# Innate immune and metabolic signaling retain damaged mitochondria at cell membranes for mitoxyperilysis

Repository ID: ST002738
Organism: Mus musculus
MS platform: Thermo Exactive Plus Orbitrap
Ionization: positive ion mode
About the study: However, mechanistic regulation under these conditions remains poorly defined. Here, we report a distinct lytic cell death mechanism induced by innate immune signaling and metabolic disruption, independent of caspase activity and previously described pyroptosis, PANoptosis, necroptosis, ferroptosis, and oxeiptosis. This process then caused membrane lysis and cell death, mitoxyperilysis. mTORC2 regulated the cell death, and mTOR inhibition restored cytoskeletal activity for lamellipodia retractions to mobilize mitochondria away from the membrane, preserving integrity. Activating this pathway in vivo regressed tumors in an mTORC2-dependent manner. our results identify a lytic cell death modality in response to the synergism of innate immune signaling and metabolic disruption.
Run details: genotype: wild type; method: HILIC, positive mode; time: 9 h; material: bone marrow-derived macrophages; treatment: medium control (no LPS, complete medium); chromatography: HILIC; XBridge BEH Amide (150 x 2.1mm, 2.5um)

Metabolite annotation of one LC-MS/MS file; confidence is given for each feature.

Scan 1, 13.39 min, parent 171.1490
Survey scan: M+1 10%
171.1492 / 100 = C9H19N2O+ (precursor)
89.0709 / 68 = C3H9N2O+ (loss of C6H10)
72.0444 / 45 = C3H6NO+ (loss of C6H13N)
58.0654 / 21 = C3H8N+ (loss of C6H11NO)
83.0855 / 11 = C6H11+ (loss of C3H8N2O)
112.0951 / 10
55.0546 / 5 = C4H7+ (loss of C5H12N2O)
111.0917 / 5 = C6H11N2+ (loss of C3H8O)
154.1227 / 5 = C9H16NO+ (loss of NH3)
147.9451 / 3
96.0808 / 3 = C6H10N+ (loss of C3H9NO)
153.1387 / 3 = C9H17N2+ (loss of H2O)
129.9344 / 2
70.0652 / 2
72.0808 / 2
88.9079 / 2
126.1276 / 1
C9H19N2O+; most likely C9H18N2O as [M+H]+. No structure assigned.
Candidates for C9H18N2O [M+H]+, with the chance of each: 3-Cyclohexyl-1,1-dimethylurea, CN(C)C(=O)NC1CCCCC1: 0.27; something else: 0.73

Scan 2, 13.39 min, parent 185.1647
185.1649 / 100 = C10H21N2O+ (precursor)
112.0757 / 62 = C6H10NO+ (loss of C4H11N)
123.1168 / 49 = C9H15+ (loss of CH6N2O)
58.0654 / 18 = C3H8N+ (loss of C7H13NO)
168.1383 / 17 = C10H18NO+ (loss of NH3)
81.0699 / 2
84.0807 / 2
94.0651 / 1
83.0491 / 1
Composition C10H21N2O+; not identified further.

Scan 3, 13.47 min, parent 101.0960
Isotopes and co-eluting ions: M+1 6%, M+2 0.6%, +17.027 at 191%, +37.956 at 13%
57.0702 / 100 = C4H9+ (loss of C2H4O)
55.0546 / 26 = C4H7+ (loss of C2H6O)
53.0026 / 6
59.0494 / 5 = C3H7O+ (loss of C3H6)
59.0607 / 4
60.0446 / 4
C6H13O+; most likely C6H12O as [M+H]+. No structure assigned. Likely class: Organooxygen compounds.
Candidates, with the chance of each: n-Butyl vinyl ether, C=COCCCC as [M+H]+: 0.09; 2-Butoxyethanol, CCCCOCCO as [M+H-H2O]+: 0.04; 1-ethenoxy-2-methylpropane, C=COCC(C)C as [M+H]+: 0.04; 3-methylpentanal, CCC(C)CC=O as [M+H]+: 0.03; 3,3-Dimethylbutyraldehyde, CC(C)(C)CC=O as [M+H]+: 0.03; something else: 0.77

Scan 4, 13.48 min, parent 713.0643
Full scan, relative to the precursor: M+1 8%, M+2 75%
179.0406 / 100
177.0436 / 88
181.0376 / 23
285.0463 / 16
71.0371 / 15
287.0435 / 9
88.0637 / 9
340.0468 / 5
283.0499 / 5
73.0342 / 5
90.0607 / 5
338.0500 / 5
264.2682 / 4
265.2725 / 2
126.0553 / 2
Not annotated.

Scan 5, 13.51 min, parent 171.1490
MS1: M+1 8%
171.1493 / 100 = C9H19N2O+ (precursor)
89.0710 / 68 = C3H9N2O+ (loss of C6H10)
72.0445 / 45 = C3H6NO+ (loss of C6H13N)
58.0654 / 21 = C3H8N+ (loss of C6H11NO)
83.0855 / 14 = C6H11+ (loss of C3H8N2O)
112.0951 / 12
55.0546 / 6 = C4H7+ (loss of C5H12N2O)
111.0917 / 6 = C6H11N2+ (loss of C3H8O)
154.1228 / 5 = C9H16NO+ (loss of NH3)
147.9451 / 5
129.9347 / 3
96.0807 / 3 = C6H10N+ (loss of C3H9NO)
113.1074 / 2
153.1388 / 2
88.9079 / 2
72.0808 / 2
70.0652 / 2
C9H19N2O+; most likely C9H18N2O as [M+H]+. No structure assigned.
Candidates for C9H18N2O [M+H]+, with the chance of each: 3-Cyclohexyl-1,1-dimethylurea, CN(C)C(=O)NC1CCCCC1: 0.27; something else: 0.73

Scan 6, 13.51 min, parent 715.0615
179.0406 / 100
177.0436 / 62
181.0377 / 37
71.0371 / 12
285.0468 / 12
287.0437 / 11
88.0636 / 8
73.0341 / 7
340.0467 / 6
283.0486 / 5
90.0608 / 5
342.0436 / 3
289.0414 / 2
Unknown.

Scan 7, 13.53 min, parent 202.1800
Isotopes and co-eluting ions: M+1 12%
202.1802 / 100 = C11H24NO2+ (precursor)
102.0914 / 55 = C5H12NO+ (loss of C6H12O)
62.0603 / 22 = C2H8NO+ (loss of C9H16O)
85.0648 / 4 = C5H9O+ (loss of C6H15NO)
123.1167 / 3 = C9H15+ (loss of C2H9NO2)
146.1178 / 2 = C7H16NO2+ (loss of C4H8)
57.0702 / 1
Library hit: 4-Hydroxy-1-(2-hydroxyethyl)-2,2,6,6-tetramethylpiperidine; C11H23NO2; [M+H]+; CC1(C)CC(O)CC(C)(C)N1CCO.

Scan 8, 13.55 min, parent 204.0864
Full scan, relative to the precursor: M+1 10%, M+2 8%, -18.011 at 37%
126.0551 / 100 = C6H8NO2+ (loss of C2H6O3)
144.0656 / 84 = C6H10NO3+ (loss of C2H4O2)
138.0551 / 64 = C7H8NO2+ (loss of CH6O3)
84.0444 / 53 = C4H6NO+ (loss of C4H8O4)
73.0648 / 33
96.0444 / 31 = C5H6NO+ (loss of C3H8O4)
98.0601 / 30 = C5H8NO+ (loss of C3H6O4)
60.0447 / 20 = C2H6NO+ (loss of C6H8O4)
97.0285 / 13 = C5H5O2+ (loss of C3H9NO3)
186.0762 / 9 = C8H12NO4+ (loss of H2O)
127.0391 / 9 = C6H7O3+ (loss of C2H7NO2)
108.0443 / 7 = C6H6NO+ (loss of C2H8O4)
109.0285 / 7 = C6H5O2+ (loss of C2H9NO3)
168.0656 / 7 = C8H10NO3+ (loss of 2 H2O)
80.0495 / 5 = C5H6N+ (loss of C3H8O5)
102.0549 / 5
68.0496 / 4 = C4H6N+ (loss of C4H8O5)
72.0444 / 3 = C3H6NO+ (loss of C5H8O4)
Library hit: N-acetylglucosamine; C8H15NO6; [M+H-H2O]+; CC(=O)NC1C(O)OC(CO)C(O)C1O. The isomer N-Acetyl-D-Mannosamine (CC(O)=NC(C=O)C(O)C(O)C(O)CO) fits about as well. Compound class: Organic oxygen compounds / Organooxygen compounds.

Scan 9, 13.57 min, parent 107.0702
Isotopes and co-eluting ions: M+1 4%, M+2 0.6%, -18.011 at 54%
89.0597 / 100 = C4H9O2+ (loss of H2O)
63.0443 / 12 = C2H7O2+ (loss of C2H4O)
107.0702 / 4 = C4H11O3+ (precursor)
63.0961 / 2
56.9640 / 2
Composition C4H11O3+; not identified further.
Candidates for C4H10O3 [M+H]+, with the chance of each: Diethylene glycol, OCCOCCO: 0.11; 1,2,4-Butanetriol, OCCC(O)CO: 0.06; something else: 0.83

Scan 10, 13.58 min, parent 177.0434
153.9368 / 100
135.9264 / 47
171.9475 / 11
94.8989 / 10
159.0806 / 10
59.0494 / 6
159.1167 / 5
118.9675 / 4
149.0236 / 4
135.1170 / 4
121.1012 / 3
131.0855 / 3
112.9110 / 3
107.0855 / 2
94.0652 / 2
No confident match or formula.

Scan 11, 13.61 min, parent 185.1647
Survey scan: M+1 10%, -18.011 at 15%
185.1650 / 100 = C10H21N2O+ (precursor)
112.0758 / 61 = C6H10NO+ (loss of C4H11N)
123.1169 / 44 = C9H15+ (loss of CH6N2O)
58.0654 / 18 = C3H8N+ (loss of C7H13NO)
168.1384 / 14 = C10H18NO+ (loss of NH3)
84.0808 / 2
94.0652 / 2
81.0700 / 1
Composition C10H21N2O+; not identified further.

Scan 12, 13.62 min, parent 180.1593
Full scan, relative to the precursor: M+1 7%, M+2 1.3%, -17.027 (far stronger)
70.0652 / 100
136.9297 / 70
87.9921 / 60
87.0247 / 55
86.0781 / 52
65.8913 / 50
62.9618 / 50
No confident match or formula.

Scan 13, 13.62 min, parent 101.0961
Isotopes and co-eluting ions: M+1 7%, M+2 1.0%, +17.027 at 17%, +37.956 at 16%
57.0702 / 100 = C4H9+ (loss of C2H4O)
55.0546 / 26 = C4H7+ (loss of C2H6O)
53.0026 / 5
59.0494 / 5 = C3H7O+ (loss of C3H6)
60.0446 / 4
59.0606 / 3
C6H13O+; most likely C6H12O as [M+H]+. No structure assigned. Likely class: Organooxygen compounds.
Candidates, with the chance of each: n-Butyl vinyl ether, C=COCCCC as [M+H]+: 0.09; 2-Butoxyethanol, CCCCOCCO as [M+H-H2O]+: 0.04; 1-ethenoxy-2-methylpropane, C=COCC(C)C as [M+H]+: 0.04; 3-methylpentanal, CCC(C)CC=O as [M+H]+: 0.03; 3,3-Dimethylbutyraldehyde, CC(C)(C)CC=O as [M+H]+: 0.03; something else: 0.77

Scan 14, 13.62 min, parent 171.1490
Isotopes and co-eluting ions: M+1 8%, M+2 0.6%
171.1493 / 100 = C9H19N2O+ (precursor)
89.0710 / 78 = C3H9N2O+ (loss of C6H10)
72.0445 / 52 = C3H6NO+ (loss of C6H13N)
83.0855 / 14 = C6H11+ (loss of C3H8N2O)
58.0654 / 11 = C3H8N+ (loss of C6H11NO)
55.0546 / 5 = C4H7+ (loss of C5H12N2O)
147.9449 / 3
154.1228 / 2
72.0808 / 2
129.9345 / 2
96.0808 / 2
88.9080 / 2
C9H19N2O+; most likely C9H18N2O as [M+H]+. No structure assigned.
Candidates for C9H18N2O [M+H]+, with the chance of each: 3-Cyclohexyl-1,1-dimethylurea, CN(C)C(=O)NC1CCCCC1: 0.28; something else: 0.72

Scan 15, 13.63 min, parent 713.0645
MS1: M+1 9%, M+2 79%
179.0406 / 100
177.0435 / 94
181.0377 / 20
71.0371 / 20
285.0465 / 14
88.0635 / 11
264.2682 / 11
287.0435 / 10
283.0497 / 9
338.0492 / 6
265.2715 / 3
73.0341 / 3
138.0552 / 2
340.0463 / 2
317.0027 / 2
No confident match or formula.

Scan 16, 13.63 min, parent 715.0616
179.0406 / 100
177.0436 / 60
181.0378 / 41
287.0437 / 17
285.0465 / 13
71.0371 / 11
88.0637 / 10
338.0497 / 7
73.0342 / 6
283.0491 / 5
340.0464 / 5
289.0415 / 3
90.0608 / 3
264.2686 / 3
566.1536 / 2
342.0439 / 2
No confident match or formula.

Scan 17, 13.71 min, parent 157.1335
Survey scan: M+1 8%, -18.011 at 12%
157.1337 / 100 = C8H17N2O+ (precursor)
98.0965 / 33 = C6H12N+ (loss of C2H5NO)
140.1071 / 32 = C8H14NO+ (loss of NH3)
81.0699 / 30 = C6H9+ (loss of C2H8N2O)
74.9310 / 19
101.0710 / 11 = C4H9N2O+ (loss of C4H8)
111.0078 / 8
139.0026 / 5
68.9972 / 4
84.0445 / 3 = C4H6NO+ (loss of C4H11N)
72.0808 / 3 = C4H10N+ (loss of C4H7NO)
59.0606 / 2 = C2H7N2+ (loss of C6H10O)
86.0964 / 2 = C5H12N+ (loss of C3H5NO)
150.9688 / 2
115.9642 / 2
83.0603 / 2 = C4H7N2+ (loss of C4H10O)
133.9681 / 1
97.0649 / 1
C8H17N2O+; most likely C8H16N2O as [M+H]+. No structure assigned.

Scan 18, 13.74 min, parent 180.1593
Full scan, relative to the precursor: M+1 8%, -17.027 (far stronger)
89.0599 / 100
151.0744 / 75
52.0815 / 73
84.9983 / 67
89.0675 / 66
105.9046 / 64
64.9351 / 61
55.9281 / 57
No annotation.

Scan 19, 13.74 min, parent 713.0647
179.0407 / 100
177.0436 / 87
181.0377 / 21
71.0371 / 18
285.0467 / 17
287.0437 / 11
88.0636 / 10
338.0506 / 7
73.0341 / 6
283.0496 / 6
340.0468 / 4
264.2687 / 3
Unassigned.

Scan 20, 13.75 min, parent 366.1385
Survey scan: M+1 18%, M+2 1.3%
144.0656 / 100 = C6H10NO3+
138.0550 / 92 = C7H8NO2+
126.0550 / 71 = C6H8NO2+
186.0761 / 59 = C8H12NO4+ (loss of C6H12O6)
60.0447 / 31 = C2H6NO+
168.0656 / 25 = C8H10NO3+ (loss of C6H14O7)
98.0600 / 17 = C5H8NO+
91.0390 / 15 = C3H7O3+
97.0285 / 15 = C5H5O2+
96.0444 / 14 = C5H6NO+
204.0866 / 13 = C8H14NO5+ (loss of C6H10O5)
84.0444 / 13 = C4H6NO+
85.0284 / 12 = C4H5O2+
61.0286 / 11 = C2H5O2+
127.0390 / 10 = C6H7O3+
108.0444 / 6 = C6H6NO+
73.0284 / 5 = C3H5O2+
109.0285 / 4
Composition C14H24NO10+; not identified further. Likely class: Organooxygen compounds.

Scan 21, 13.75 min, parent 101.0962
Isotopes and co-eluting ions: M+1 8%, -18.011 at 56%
57.0702 / 100 = C4H9+ (loss of C2H4O)
55.0546 / 24 = C4H7+ (loss of C2H6O)
53.0026 / 7
59.0495 / 5 = C3H7O+ (loss of C3H6)
60.0447 / 3
C6H13O+; most likely C6H12O as [M+H]+. No structure assigned. Likely class: Organooxygen compounds.
Candidates, with the chance of each: n-Butyl vinyl ether, C=COCCCC as [M+H]+: 0.09; 2-Butoxyethanol, CCCCOCCO as [M+H-H2O]+: 0.04; 1-ethenoxy-2-methylpropane, C=COCC(C)C as [M+H]+: 0.04; 3-methylpentanal, CCC(C)CC=O as [M+H]+: 0.03; 3,3-Dimethylbutyraldehyde, CC(C)(C)CC=O as [M+H]+: 0.03; something else: 0.77

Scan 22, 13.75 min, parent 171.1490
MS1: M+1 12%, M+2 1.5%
171.1493 / 100 = C9H19N2O+ (precursor)
89.0710 / 87 = C3H9N2O+ (loss of C6H10)
72.0445 / 55 = C3H6NO+ (loss of C6H13N)
83.0856 / 15 = C6H11+ (loss of C3H8N2O)
55.0546 / 5 = C4H7+ (loss of C5H12N2O)
147.9449 / 3
58.0654 / 3
C9H19N2O+; most likely C9H18N2O as [M+H]+. No structure assigned.
Candidates for C9H18N2O [M+H]+, with the chance of each: 3-Cyclohexyl-1,1-dimethylurea, CN(C)C(=O)NC1CCCCC1: 0.28; something else: 0.72

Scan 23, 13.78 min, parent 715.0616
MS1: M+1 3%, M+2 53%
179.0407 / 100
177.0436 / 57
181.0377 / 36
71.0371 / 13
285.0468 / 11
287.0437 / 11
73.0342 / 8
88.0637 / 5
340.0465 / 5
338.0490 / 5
Not annotated.

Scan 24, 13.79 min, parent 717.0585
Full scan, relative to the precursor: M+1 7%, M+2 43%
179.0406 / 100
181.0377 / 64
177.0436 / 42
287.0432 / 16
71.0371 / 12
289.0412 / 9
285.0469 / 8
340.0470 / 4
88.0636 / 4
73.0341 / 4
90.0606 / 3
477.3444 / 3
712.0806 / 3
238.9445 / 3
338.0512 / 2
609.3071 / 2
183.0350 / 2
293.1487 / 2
No confident match or formula.

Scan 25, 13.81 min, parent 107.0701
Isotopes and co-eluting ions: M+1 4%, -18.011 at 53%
89.0597 / 100 = C4H9O2+ (loss of H2O)
107.0705 / 5 = C4H11O3+ (precursor)
63.0442 / 5 = C2H7O2+ (loss of C2H4O)
77.1082 / 3
98.0182 / 3
60.0474 / 3
76.9832 / 2
C4H11O3+; most likely C4H10O3 as [M+H]+. No structure assigned.
Candidates for C4H10O3 [M+H]+, with the chance of each: Diethylene glycol, OCCOCCO: 0.42; 1,2,4-Butanetriol, OCCC(O)CO: 0.19; 3-methoxypropane-1,2-diol, COCC(O)CO: 0.11; 1-Deoxy-threitol, CC(O)C(O)CO: 0.06; something else: 0.22

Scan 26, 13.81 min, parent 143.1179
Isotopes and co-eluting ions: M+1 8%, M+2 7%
143.1180 / 100 = C7H15N2O+ (precursor)
81.0699 / 30 = C6H9+ (loss of CH6N2O)
98.0965 / 21 = C6H12N+ (loss of CH3NO)
126.0914 / 21 = C7H12NO+ (loss of NH3)
115.1230 / 8 = C6H15N2+ (loss of CO)
87.0553 / 8 = C3H7N2O+ (loss of C4H8)
59.0606 / 5 = C2H7N2+ (loss of C5H8O)
79.0543 / 1
70.0289 / 1
C7H15N2O+; most likely C7H14N2O as [M+H]+. No structure assigned.

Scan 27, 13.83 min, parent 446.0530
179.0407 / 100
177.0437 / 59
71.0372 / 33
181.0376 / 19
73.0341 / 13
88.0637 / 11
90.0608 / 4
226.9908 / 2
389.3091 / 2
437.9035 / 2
Unknown.

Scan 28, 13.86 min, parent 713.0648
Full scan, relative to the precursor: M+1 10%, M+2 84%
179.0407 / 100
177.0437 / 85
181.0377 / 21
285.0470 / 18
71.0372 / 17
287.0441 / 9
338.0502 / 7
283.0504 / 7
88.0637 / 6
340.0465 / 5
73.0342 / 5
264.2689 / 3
Unknown.

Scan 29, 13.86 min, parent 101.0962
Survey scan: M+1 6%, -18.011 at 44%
57.0702 / 100 = C4H9+ (loss of C2H4O)
55.0546 / 25 = C4H7+ (loss of C2H6O)
53.0026 / 5
59.0494 / 4 = C3H7O+ (loss of C3H6)
60.0447 / 3
C6H13O+; most likely C6H12O as [M+H]+. No structure assigned.
Candidates, with the chance of each: n-Butyl vinyl ether, C=COCCCC as [M+H]+: 0.09; 2-Butoxyethanol, CCCCOCCO as [M+H-H2O]+: 0.04; 1-ethenoxy-2-methylpropane, C=COCC(C)C as [M+H]+: 0.04; 3-methylpentanal, CCC(C)CC=O as [M+H]+: 0.03; 3,3-Dimethylbutyraldehyde, CC(C)(C)CC=O as [M+H]+: 0.03; something else: 0.77
